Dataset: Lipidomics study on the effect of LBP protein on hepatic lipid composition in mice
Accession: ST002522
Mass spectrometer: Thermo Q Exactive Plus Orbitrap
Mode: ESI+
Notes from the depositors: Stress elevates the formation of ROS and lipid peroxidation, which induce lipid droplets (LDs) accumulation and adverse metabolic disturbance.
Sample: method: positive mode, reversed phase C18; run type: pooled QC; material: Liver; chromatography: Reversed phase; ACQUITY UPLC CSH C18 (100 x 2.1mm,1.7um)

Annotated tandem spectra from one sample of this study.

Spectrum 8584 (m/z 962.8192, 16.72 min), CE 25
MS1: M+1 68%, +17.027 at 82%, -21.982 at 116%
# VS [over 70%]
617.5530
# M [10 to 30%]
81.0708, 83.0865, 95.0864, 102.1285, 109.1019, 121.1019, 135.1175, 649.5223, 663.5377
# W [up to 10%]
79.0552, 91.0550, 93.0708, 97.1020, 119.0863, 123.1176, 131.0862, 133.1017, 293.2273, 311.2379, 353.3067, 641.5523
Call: Ion C62H108NO6+, likely [M+NH4]+ of C62H104O6; structure open. Class: Glycerolipids. Confidence 0.97.
Peak assignments: 79.0552 C6H7+; 81.0708 C6H9+; 83.0865 C6H11+; 91.0550 C7H7+; 93.0708 C7H9+; 95.0864 C7H11+; 97.1020 C7H13+; 109.1019 C8H13+; 119.0863 C9H11+; 121.1019 C9H13+; 123.1176 C9H15+; 131.0862 C10H11+; 133.1017 C10H13+; 135.1175 C10H15+; 353.3067 C22H41O3+; 617.5530 C40H73O4+; 649.5223 C43H69O4+; 663.5377 C44H71O4+

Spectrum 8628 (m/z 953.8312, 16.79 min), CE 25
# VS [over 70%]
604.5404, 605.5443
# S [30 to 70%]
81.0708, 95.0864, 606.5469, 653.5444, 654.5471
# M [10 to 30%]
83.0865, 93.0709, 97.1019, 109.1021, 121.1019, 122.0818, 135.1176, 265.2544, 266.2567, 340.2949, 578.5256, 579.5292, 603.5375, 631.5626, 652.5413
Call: The ion is C60H109N2O6+. This ion alone may not settle the call. Confidence 0.91.
Peak assignments: 81.0708 C6H9+; 83.0865 C6H11+; 93.0709 C7H9+; 95.0864 C7H11+; 97.1019 C7H13+; 109.1021 C8H13+; 121.1019 C9H13+; 122.0818 C4H12NO3+; 135.1176 C10H15+; 265.2544 C18H33O+; 579.5292 C39H67N2O+; 605.5443 C41H69N2O+; 652.5413 C38H72N2O6+•; 653.5444 C42H71NO4+•

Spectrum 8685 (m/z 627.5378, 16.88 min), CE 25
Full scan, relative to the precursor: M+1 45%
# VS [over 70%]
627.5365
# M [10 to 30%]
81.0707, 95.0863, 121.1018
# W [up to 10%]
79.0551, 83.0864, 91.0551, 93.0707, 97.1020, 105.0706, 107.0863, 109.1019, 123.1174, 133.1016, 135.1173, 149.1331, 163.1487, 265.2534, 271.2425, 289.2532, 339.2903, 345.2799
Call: Ion C41H71O4+, likely [M+H-H2O]+ of C41H72O5; structure open. Class: Glycerolipids. Confidence 0.97.
Peak assignments: 79.0551 C6H7+; 81.0707 C6H9+; 83.0864 C6H11+; 91.0551 C7H7+; 93.0707 C7H9+; 95.0863 C7H11+; 97.1020 C7H13+; 105.0706 C8H9+; 107.0863 C8H11+; 109.1019 C8H13+; 121.1018 C9H13+; 123.1174 C9H15+; 133.1016 C10H13+; 135.1173 C10H15+; 149.1331 C11H17+; 163.1487 C12H19+; 627.5365 C41H71O4+ (precursor)

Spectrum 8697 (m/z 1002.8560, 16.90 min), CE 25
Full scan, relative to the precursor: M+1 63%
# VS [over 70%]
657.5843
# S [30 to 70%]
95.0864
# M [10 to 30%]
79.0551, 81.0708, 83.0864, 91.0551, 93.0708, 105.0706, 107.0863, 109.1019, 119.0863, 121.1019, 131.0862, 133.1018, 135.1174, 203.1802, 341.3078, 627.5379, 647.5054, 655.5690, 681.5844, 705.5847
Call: Level 3: TG 62:9 | C65H108O6 | [M+NH4]+.
Peak assignments: 79.0551 C6H7+; 81.0708 C6H9+; 83.0864 C6H11+; 91.0551 C7H7+; 93.0708 C7H9+; 95.0864 C7H11+; 105.0706 C8H9+; 107.0863 C8H11+; 109.1019 C8H13+; 119.0863 C9H11+; 121.1019 C9H13+; 131.0862 C10H11+; 133.1018 C10H13+; 135.1174 C10H15+; 203.1802 C15H23+; 341.3078 C21H41O3+; 627.5379 C41H71O4+; 655.5690 C43H75O4+; 657.5843 C43H77O4+; 681.5844 C45H77O4+; 705.5847 C47H77O4+

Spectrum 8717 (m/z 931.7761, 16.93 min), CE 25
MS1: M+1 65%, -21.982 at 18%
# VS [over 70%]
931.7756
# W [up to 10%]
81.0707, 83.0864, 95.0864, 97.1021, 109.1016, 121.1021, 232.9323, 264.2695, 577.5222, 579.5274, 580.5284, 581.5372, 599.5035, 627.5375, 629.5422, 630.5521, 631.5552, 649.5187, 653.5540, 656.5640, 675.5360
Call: Ion C59H104NaO6+, likely [M+Na]+ of C59H104O6; structure open. Class: Glycerolipids. Confidence 0.92.
Peak assignments: 81.0707 C6H9+; 83.0864 C6H11+; 95.0864 C7H11+; 97.1021 C7H13+; 109.1016 C8H13+; 121.1021 C9H13+; 580.5284 C40H68O2+•; 599.5035 C37H68NaO4+; 675.5360 C43H72NaO4+; 931.7756 C59H104NaO6+ (precursor)

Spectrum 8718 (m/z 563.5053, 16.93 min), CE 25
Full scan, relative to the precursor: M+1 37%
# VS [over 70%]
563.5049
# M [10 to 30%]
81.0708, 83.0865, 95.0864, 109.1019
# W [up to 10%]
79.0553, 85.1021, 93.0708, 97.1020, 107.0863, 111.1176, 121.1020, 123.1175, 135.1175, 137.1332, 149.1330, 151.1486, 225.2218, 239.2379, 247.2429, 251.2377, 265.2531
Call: Ion C36H67O4+, likely [M+H-H2O]+ of C36H68O5; structure open. Confidence 0.94.
Peak assignments: 79.0553 C6H7+; 81.0708 C6H9+; 83.0865 C6H11+; 85.1021 C6H13+; 93.0708 C7H9+; 95.0864 C7H11+; 97.1020 C7H13+; 107.0863 C8H11+; 109.1019 C8H13+; 111.1176 C8H15+; 121.1020 C9H13+; 123.1175 C9H15+; 135.1175 C10H15+; 137.1332 C10H17+; 149.1330 C11H17+; 151.1486 C11H19+; 239.2379 C16H31O+; 563.5049 C36H67O4+ (precursor)

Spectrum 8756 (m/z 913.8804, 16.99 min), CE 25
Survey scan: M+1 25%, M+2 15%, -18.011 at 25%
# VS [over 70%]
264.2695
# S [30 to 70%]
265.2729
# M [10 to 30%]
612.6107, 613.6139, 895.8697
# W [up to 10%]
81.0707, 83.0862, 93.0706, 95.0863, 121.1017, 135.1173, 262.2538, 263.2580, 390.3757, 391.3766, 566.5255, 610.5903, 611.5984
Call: No confident match or formula.

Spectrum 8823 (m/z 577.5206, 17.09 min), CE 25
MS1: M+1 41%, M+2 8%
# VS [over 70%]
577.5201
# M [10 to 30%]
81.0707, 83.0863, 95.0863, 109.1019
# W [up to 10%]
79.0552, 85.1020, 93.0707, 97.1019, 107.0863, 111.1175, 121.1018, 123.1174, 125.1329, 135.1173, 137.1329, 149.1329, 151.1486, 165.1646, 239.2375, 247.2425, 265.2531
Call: Not annotated.

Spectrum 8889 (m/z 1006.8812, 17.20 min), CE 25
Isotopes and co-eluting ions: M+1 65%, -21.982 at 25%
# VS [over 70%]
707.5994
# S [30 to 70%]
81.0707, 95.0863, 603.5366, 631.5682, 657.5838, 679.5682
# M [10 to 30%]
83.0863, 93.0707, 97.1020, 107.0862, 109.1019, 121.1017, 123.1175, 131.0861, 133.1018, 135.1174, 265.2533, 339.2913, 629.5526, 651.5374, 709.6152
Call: triacylglycerol; TG 62:7; C65H112O6; [M+NH4]+. Only the total of carbons and double bonds is known.
Peak assignments: 81.0707 C6H9+; 83.0863 C6H11+; 93.0707 C7H9+; 95.0863 C7H11+; 97.1020 C7H13+; 107.0862 C8H11+; 109.1019 C8H13+; 121.1017 C9H13+; 123.1175 C9H15+; 131.0861 C10H11+; 133.1018 C10H13+; 135.1174 C10H15+; 339.2913 C21H39O3+; 631.5682 C41H75O4+; 651.5374 C43H71O4+

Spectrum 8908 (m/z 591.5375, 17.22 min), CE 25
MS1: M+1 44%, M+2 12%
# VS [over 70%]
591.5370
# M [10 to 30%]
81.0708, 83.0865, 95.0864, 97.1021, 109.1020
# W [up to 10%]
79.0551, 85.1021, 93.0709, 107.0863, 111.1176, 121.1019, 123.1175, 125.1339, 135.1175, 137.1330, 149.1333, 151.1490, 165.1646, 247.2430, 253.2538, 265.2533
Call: The ion is C38H71O4+. Class: Glycerolipids. Confidence 1.00.
Peak assignments: 79.0551 C6H7+; 81.0708 C6H9+; 83.0865 C6H11+; 85.1021 C6H13+; 93.0709 C7H9+; 95.0864 C7H11+; 97.1021 C7H13+; 107.0863 C8H11+; 109.1020 C8H13+; 111.1176 C8H15+; 121.1019 C9H13+; 123.1175 C9H15+; 125.1339 C9H17+; 135.1175 C10H15+; 137.1330 C10H17+; 149.1333 C11H17+; 151.1490 C11H19+; 165.1646 C12H21+; 247.2430 C18H31+; 253.2538 C17H33O+; 591.5370 C38H71O4+ (precursor)

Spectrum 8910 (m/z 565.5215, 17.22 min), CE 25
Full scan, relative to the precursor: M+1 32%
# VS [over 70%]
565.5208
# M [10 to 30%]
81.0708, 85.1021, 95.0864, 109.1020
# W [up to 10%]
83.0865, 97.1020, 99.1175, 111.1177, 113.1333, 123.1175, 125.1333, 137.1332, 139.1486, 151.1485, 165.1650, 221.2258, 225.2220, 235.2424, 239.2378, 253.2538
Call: The ion is C36H69O4+. Confidence 1.00.
Peak assignments: 81.0708 C6H9+; 83.0865 C6H11+; 85.1021 C6H13+; 95.0864 C7H11+; 97.1020 C7H13+; 99.1175 C7H15+; 109.1020 C8H13+; 111.1177 C8H15+; 123.1175 C9H15+; 125.1333 C9H17+; 137.1332 C10H17+; 151.1485 C11H19+; 165.1650 C12H21+; 239.2378 C16H31O+; 253.2538 C17H33O+; 565.5208 C36H69O4+ (precursor)

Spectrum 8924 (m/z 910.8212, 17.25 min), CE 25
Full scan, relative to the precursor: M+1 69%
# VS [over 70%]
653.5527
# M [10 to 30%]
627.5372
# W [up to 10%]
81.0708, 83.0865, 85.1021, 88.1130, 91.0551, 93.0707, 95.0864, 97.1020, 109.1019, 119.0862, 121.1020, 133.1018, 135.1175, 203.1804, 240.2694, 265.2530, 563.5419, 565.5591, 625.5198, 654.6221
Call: Ion C59H108NO5+, likely [M+NH4]+ of C59H104O5; structure open. Class: Glycerolipids. Confidence 0.93.
Peak assignments: 81.0708 C6H9+; 83.0865 C6H11+; 85.1021 C6H13+; 91.0551 C7H7+; 93.0707 C7H9+; 95.0864 C7H11+; 97.1020 C7H13+; 109.1019 C8H13+; 119.0862 C9H11+; 121.1020 C9H13+; 133.1018 C10H13+; 135.1175 C10H15+; 203.1804 C15H23+; 563.5419 C37H71O3+; 627.5372 C41H71O4+; 653.5527 C43H73O4+; 654.6221 C44H80NO2+

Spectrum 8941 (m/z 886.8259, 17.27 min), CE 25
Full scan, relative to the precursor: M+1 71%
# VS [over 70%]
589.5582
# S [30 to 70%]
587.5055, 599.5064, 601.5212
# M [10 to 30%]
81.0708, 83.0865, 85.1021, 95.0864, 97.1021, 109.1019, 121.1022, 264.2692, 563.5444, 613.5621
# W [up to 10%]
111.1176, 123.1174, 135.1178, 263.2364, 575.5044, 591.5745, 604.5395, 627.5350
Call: Ion C57H108NO5+, likely [M+NH4]+ of C57H104O5; structure open. Confidence 0.93.
Peak assignments: 81.0708 C6H9+; 83.0865 C6H11+; 85.1021 C6H13+; 95.0864 C7H11+; 97.1021 C7H13+; 109.1019 C8H13+; 111.1176 C8H15+; 121.1022 C9H13+; 123.1174 C9H15+; 135.1178 C10H15+; 563.5444 C37H71O3+; 587.5055 C38H67O4+; 589.5582 C39H73O3+; 591.5745 C39H75O3+; 601.5212 C39H69O4+; 613.5621 C41H73O3+

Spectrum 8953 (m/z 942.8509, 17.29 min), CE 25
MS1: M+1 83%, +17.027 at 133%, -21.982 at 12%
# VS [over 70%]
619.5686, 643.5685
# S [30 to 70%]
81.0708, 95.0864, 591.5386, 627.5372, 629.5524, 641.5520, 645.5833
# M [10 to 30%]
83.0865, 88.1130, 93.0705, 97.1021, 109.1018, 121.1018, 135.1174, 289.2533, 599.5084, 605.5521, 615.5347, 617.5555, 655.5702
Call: The ion is C60H112NO6+. Class: Glycerolipids. Confidence 0.98.
Peak assignments: 81.0708 C6H9+; 83.0865 C6H11+; 93.0705 C7H9+; 95.0864 C7H11+; 97.1021 C7H13+; 109.1018 C8H13+; 121.1018 C9H13+; 135.1174 C10H15+; 591.5386 C38H71O4+; 599.5084 C39H67O4+; 617.5555 C40H73O4+; 619.5686 C40H75O4+; 627.5372 C41H71O4+; 643.5685 C42H75O4+; 655.5702 C43H75O4+

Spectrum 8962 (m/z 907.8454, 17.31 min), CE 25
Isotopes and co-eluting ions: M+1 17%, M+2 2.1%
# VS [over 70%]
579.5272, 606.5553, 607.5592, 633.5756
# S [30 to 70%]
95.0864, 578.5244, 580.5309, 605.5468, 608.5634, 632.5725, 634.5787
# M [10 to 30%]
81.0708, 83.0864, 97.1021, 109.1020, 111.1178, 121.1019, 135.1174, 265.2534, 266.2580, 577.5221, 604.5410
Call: The ion is C56H111N2O6+. This ion alone may not settle the call. Confidence 0.95.
Peak assignments: 81.0708 C6H9+; 83.0864 C6H11+; 95.0864 C7H11+; 97.1021 C7H13+; 109.1020 C8H13+; 111.1178 C8H15+; 121.1019 C9H13+; 135.1174 C10H15+; 633.5756 C40H75NO4+•

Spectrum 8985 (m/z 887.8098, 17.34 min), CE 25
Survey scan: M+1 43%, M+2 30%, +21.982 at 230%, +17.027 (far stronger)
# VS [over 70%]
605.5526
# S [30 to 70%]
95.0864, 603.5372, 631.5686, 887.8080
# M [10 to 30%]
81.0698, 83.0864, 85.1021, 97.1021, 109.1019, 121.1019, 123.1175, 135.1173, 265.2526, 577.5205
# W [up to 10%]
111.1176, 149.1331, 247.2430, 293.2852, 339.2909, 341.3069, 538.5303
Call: Ion C57H107O6+, likely [M+H]+ of C57H106O6; structure open. Class: Glycerolipids. Confidence 0.99.
Peak assignments: 81.0698 C6H9+; 83.0864 C6H11+; 85.1021 C6H13+; 95.0864 C7H11+; 97.1021 C7H13+; 109.1019 C8H13+; 111.1176 C8H15+; 121.1019 C9H13+; 123.1175 C9H15+; 135.1173 C10H15+; 149.1331 C11H17+; 247.2430 C18H31+; 293.2852 C20H37O+; 339.2909 C21H39O3+; 341.3069 C21H41O3+; 603.5372 C39H71O4+; 605.5526 C39H73O4+; 631.5686 C41H75O4+; 887.8080 C57H107O6+ (precursor)

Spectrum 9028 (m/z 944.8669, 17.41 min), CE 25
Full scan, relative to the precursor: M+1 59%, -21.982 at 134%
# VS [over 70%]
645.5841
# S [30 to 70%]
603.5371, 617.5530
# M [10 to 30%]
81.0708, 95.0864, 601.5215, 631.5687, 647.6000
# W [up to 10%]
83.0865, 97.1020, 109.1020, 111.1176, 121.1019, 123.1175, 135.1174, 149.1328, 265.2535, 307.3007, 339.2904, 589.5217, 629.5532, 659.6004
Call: Ion C60H114NO6+, likely [M+NH4]+ of C60H110O6; structure open. Class: Glycerolipids. Confidence 0.99.
Peak assignments: 81.0708 C6H9+; 83.0865 C6H11+; 95.0864 C7H11+; 97.1020 C7H13+; 109.1020 C8H13+; 111.1176 C8H15+; 121.1019 C9H13+; 123.1175 C9H15+; 135.1174 C10H15+; 149.1328 C11H17+; 589.5217 C38H69O4+; 601.5215 C39H69O4+; 603.5371 C39H71O4+; 617.5530 C40H73O4+; 629.5532 C41H73O4+; 631.5687 C41H75O4+; 645.5841 C42H77O4+; 647.6000 C42H79O4+; 659.6004 C43H79O4+

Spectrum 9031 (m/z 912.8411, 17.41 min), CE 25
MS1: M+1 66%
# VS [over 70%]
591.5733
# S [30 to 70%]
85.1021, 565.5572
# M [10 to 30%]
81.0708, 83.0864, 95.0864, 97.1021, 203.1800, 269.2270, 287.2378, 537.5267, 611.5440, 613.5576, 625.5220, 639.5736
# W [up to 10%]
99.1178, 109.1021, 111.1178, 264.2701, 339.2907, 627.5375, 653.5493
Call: Best ion formula, uncertain: C59H110NO5+.
Peak assignments: 81.0708 C6H9+; 83.0864 C6H11+; 85.1021 C6H13+; 95.0864 C7H11+; 97.1021 C7H13+; 99.1178 C7H15+; 109.1021 C8H13+; 111.1178 C8H15+; 264.2701 C18H34N+; 339.2907 C21H39O3+; 537.5267 C35H69O3+; 591.5733 C39H75O3+; 611.5440 C41H71O3+; 627.5375 C41H71O4+; 639.5736 C43H75O3+

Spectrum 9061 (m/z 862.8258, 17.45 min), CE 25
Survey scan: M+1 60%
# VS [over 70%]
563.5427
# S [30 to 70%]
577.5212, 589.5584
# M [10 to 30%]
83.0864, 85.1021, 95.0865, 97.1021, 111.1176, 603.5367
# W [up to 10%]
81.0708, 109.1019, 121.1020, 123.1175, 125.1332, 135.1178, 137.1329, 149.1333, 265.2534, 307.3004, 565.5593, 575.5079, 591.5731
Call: Ion C55H108NO5+, likely [M+NH4]+ of C55H104O5; structure open. Class: Glycerolipids. Confidence 0.99.
Peak assignments: 81.0708 C6H9+; 83.0864 C6H11+; 85.1021 C6H13+; 95.0865 C7H11+; 97.1021 C7H13+; 109.1019 C8H13+; 111.1176 C8H15+; 121.1020 C9H13+; 125.1332 C9H17+; 563.5427 C37H71O3+; 565.5593 C37H73O3+; 577.5212 C37H69O4+; 589.5584 C39H73O3+

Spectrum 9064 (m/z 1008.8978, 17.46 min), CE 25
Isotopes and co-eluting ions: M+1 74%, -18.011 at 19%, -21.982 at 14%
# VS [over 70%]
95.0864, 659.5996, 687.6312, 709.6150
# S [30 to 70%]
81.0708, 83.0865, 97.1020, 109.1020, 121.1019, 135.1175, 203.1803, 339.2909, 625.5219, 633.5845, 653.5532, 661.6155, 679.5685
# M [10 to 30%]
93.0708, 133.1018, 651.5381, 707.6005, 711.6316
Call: Level 3: TG 62:6 | C65H114O6 | [M+NH4]+. Sum composition; the individual chains are not resolved.
Peak assignments: 81.0708 C6H9+; 83.0865 C6H11+; 93.0708 C7H9+; 95.0864 C7H11+; 97.1020 C7H13+; 109.1020 C8H13+; 121.1019 C9H13+; 133.1018 C10H13+; 135.1175 C10H15+; 203.1803 C15H23+; 339.2909 C21H39O3+; 625.5219 C41H69O4+; 633.5845 C41H77O4+; 651.5381 C43H71O4+; 653.5532 C43H73O4+; 661.6155 C43H81O4+; 679.5685 C45H75O4+; 687.6312 C45H83O4+; 707.6005 C47H79O4+; 711.6316 C47H83O4+

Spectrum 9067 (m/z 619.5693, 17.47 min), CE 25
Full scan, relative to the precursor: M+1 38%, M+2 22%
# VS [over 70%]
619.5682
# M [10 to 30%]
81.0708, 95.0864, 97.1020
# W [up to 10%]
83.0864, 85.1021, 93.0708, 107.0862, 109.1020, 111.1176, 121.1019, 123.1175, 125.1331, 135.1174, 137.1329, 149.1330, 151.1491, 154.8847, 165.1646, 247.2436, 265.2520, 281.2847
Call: The ion is C40H75O4+. Class: Glycerolipids. Confidence 0.92.
Peak assignments: 81.0708 C6H9+; 83.0864 C6H11+; 85.1021 C6H13+; 93.0708 C7H9+; 95.0864 C7H11+; 97.1020 C7H13+; 107.0862 C8H11+; 109.1020 C8H13+; 111.1176 C8H15+; 121.1019 C9H13+; 123.1175 C9H15+; 125.1331 C9H17+; 135.1174 C10H15+; 137.1329 C10H17+; 149.1330 C11H17+; 151.1491 C11H19+; 165.1646 C12H21+; 247.2436 C18H31+; 619.5682 C40H75O4+ (precursor)

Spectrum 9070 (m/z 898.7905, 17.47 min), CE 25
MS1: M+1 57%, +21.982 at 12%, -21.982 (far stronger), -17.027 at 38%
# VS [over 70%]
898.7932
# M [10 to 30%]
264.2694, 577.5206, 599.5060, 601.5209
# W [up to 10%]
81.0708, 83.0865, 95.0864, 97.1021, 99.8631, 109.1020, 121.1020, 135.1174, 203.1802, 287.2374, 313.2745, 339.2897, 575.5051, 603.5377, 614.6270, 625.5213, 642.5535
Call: The ion is C55H105NNaO6+. This ion alone may not settle the call. Confidence 0.94.
Peak assignments: 81.0708 C6H9+; 83.0865 C6H11+; 95.0864 C7H11+; 97.1021 C7H13+; 109.1020 C8H13+; 121.1020 C9H13+; 135.1174 C10H15+; 203.1802 C15H23+; 264.2694 C16H35NNa+; 287.2374 C18H32NaO+; 339.2897 C19H40NaO3+; 575.5051 C35H68NaO4+; 577.5206 C35H70NaO4+; 599.5060 C37H68NaO4+; 601.5209 C37H70NaO4+; 625.5213 C39H70NaO4+; 898.7932 C55H105NNaO6+ (precursor)

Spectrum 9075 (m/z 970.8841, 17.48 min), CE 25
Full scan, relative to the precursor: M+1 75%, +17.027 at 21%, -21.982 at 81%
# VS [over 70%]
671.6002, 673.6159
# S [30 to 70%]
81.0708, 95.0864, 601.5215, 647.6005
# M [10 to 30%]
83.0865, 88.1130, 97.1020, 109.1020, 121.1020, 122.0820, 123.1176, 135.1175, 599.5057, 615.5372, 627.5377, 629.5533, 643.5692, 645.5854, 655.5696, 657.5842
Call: The ion is C62H116NO6+. Class: Glycerolipids. Confidence 0.92.
Peak assignments: 81.0708 C6H9+; 83.0865 C6H11+; 95.0864 C7H11+; 97.1020 C7H13+; 109.1020 C8H13+; 121.1020 C9H13+; 123.1176 C9H15+; 135.1175 C10H15+; 599.5057 C39H67O4+; 601.5215 C39H69O4+; 615.5372 C40H71O4+; 627.5377 C41H71O4+; 629.5533 C41H73O4+; 643.5692 C42H75O4+; 645.5854 C42H77O4+; 647.6005 C42H79O4+; 655.5696 C43H75O4+; 657.5842 C43H77O4+; 671.6002 C44H79O4+; 673.6159 C44H81O4+

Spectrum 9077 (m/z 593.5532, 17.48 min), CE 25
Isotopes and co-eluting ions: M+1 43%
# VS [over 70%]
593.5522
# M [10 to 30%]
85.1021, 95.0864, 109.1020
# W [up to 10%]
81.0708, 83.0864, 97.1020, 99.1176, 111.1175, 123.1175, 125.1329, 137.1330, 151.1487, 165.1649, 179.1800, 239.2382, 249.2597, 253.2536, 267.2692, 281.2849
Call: The ion is C38H73O4+. Class: Glycerolipids. Confidence 1.00.
Peak assignments: 81.0708 C6H9+; 83.0864 C6H11+; 85.1021 C6H13+; 95.0864 C7H11+; 97.1020 C7H13+; 99.1176 C7H15+; 109.1020 C8H13+; 111.1175 C8H15+; 123.1175 C9H15+; 125.1329 C9H17+; 137.1330 C10H17+; 151.1487 C11H19+; 165.1649 C12H21+; 179.1800 C13H23+; 239.2382 C16H31O+; 253.2536 C17H33O+; 267.2692 C18H35O+; 281.2849 C19H37O+; 593.5522 C38H73O4+ (precursor)

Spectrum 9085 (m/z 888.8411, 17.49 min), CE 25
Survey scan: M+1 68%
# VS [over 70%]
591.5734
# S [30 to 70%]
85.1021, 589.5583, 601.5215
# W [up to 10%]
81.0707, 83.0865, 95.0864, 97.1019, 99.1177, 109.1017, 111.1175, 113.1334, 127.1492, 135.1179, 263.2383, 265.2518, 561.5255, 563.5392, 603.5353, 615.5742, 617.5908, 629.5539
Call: Best ion formula, uncertain: C57H110NO5+.
Peak assignments: 81.0707 C6H9+; 83.0865 C6H11+; 85.1021 C6H13+; 95.0864 C7H11+; 97.1019 C7H13+; 99.1177 C7H15+; 109.1017 C8H13+; 589.5583 C39H73O3+; 591.5734 C39H75O3+; 615.5742 C41H75O3+
